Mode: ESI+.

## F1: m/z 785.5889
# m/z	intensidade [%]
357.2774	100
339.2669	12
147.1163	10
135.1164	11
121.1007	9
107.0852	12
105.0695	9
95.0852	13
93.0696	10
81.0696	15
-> Composition C48H81O8+; not identified further. Likely class: Steroids and steroid derivatives. RT 2.9 min.
Peak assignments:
81.0696 C6H9+
93.0696 C7H9+
95.0852 C7H11+
105.0695 C8H9+
107.0852 C8H11+
121.1007 C9H13+
135.1164 C10H15+
147.1163 C11H15+
339.2669 C24H35O+
357.2774 C24H37O2+
Candidates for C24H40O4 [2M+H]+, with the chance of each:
Deoxycholic acid, CC(CCC(=O)O)C1CCC2C3CCC4CC(O)CCC4(C)C3CC(O)C12C, p=30%
ChenoDeoxyCholic acid, CC(CCC(=O)O)C1CCC2C3C(O)CC4CC(O)CCC4(C)C3CCC12C, p=4%
none of these, p=66%

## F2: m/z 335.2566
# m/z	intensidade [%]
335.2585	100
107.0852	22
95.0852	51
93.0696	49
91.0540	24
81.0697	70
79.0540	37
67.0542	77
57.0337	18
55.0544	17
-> Composition C21H35O3+; not identified further. RT 2.9 min.
Peak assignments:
55.0544 C4H7+
57.0337 C3H5O+
67.0542 C5H7+
79.0540 C6H7+
81.0697 C6H9+
91.0540 C7H7+
93.0696 C7H9+
95.0852 C7H11+
107.0852 C8H11+
335.2585 C21H35O3+ precursor

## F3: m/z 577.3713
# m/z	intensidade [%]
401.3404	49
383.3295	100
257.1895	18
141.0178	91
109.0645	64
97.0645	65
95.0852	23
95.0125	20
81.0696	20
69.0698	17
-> Likely formula C33H52O8 ([M+H]+, ion C33H53O8+). Likely class: Steroids and steroid derivatives. RT 2.9 min.
Peak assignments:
69.0698 C5H9+
81.0696 C6H9+
95.0125 C5H3O2+
95.0852 C7H11+
97.0645 C6H9O+
109.0645 C7H9O+
141.0178 C6H5O4+
257.1895 C18H25O+
383.3295 C27H43O+
401.3404 C27H45O2+

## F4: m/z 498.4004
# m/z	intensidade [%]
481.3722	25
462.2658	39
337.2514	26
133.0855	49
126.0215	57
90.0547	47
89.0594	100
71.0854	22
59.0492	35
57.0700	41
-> Composition C25H56NO8+; not identified further. Likely class: Organooxygen compounds. RT 3.0 min.
Peak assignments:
57.0700 C4H9+
59.0492 C3H7O+
71.0854 C5H11+
89.0594 C4H9O2+
133.0855 C6H13O3+
481.3722 C25H53O8+ (loss of NH3)

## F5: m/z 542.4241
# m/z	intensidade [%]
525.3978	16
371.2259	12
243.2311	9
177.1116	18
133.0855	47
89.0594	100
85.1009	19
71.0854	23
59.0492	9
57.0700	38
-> Composition C27H60NO9+; not identified further. Likely class: Organooxygen compounds. RT 3.0 min.
Peak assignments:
57.0700 C4H9+
59.0492 C3H7O+
71.0854 C5H11+
85.1009 C6H13+
89.0594 C4H9O2+
133.0855 C6H13O3+
177.1116 C8H17O4+
243.2311 C15H31O2+
371.2259 C16H35O9+
525.3978 C27H57O9+ (loss of NH3)

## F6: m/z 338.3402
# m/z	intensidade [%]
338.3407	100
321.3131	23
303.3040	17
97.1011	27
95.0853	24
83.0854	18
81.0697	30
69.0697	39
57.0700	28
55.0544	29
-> [M+H]+ of FA 22:1 amide, C22H43NO. RT 3.9 min.
Peak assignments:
55.0544 C4H7+
57.0700 C4H9+
69.0697 C5H9+
81.0697 C6H9+
83.0854 C6H11+
95.0853 C7H11+
97.1011 C7H13+
303.3040 C22H39+ (loss of H2O + NH3)
321.3131 C22H41O+ (loss of NH3)
338.3407 C22H44NO+ precursor

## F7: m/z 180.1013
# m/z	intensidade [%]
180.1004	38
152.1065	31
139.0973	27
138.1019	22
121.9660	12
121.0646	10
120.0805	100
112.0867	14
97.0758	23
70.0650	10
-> Composition C10H14NO2+; not identified further. RT 4.0 min.
Peak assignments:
70.0650 C4H8N+
120.0805 C8H10N+ (loss of C2H4O2)
121.0646 C8H9O+ (loss of C2H5NO)
152.1065 C9H14NO+ (loss of CO)
180.1004 C10H14NO2+ precursor
Candidates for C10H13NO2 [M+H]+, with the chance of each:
fusaric acid, CCCCc1ccc(C(=O)O)nc1, p=35%
none of these, p=65%

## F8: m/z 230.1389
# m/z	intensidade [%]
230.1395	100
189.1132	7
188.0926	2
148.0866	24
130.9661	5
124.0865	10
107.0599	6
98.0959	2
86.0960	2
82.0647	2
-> Likely formula C12H15N5 ([M+H]+, ion C12H16N5+). RT 4.3 min.
Peak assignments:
82.0647 C5H8N+
86.0960 C5H12N+
98.0959 C6H12N+
107.0599 C6H7N2+
124.0865 C6H10N3+
148.0866 C8H10N3+ (loss of C4H6N2)
188.0926 C9H10N5+ (loss of C3H6)
189.1132 C10H13N4+ (loss of C2H3N)
230.1395 C12H16N5+ precursor

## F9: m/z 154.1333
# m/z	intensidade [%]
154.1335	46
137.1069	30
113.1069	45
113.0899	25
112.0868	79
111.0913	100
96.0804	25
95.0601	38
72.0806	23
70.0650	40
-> Composition C8H16N3+; not identified further. RT 5.0 min.
Peak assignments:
70.0650 C4H8N+ (loss of C4H8N2)
72.0806 C4H10N+ (loss of C4H6N2)
95.0601 C5H7N2+ (loss of C3H9N)
96.0804 C6H10N+ (loss of C2H6N2)
111.0913 C6H11N2+ (loss of C2H5N)
112.0868 C5H10N3+ (loss of C3H6)
113.1069 C6H13N2+ (loss of C2H3N)
137.1069 C8H13N2+ (loss of NH3)
154.1335 C8H16N3+ precursor

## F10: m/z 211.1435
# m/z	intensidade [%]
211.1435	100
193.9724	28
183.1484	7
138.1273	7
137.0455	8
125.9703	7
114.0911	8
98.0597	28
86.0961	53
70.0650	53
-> [M+H]+ of C11H18N2O2. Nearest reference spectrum Cyclo(proline-leucine), CC(C)CC1NC(=O)C2CCCN2C1=O; the fit is partial, so an isomer is as likely. Belongs to Organic acids and derivatives / Carboxylic acids and derivatives. RT 6.0 min.
Peak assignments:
70.0650 C4H8N+
86.0961 C5H12N+
98.0597 C5H8NO+
114.0911 C6H12NO+ (loss of C5H7NO)
138.1273 C9H16N+ (loss of C2H3NO2)
183.1484 C10H19N2O+ (loss of CO)
211.1435 C11H19N2O2+ precursor

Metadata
Species: Mus musculus
MS platform: Q Exactive
Run details: material: stomach tissue; method: C8 reverse phase, positive ESI, Q Exactive Plus, ddMS2
Project: Mice GIMap Stomach Positive
Repository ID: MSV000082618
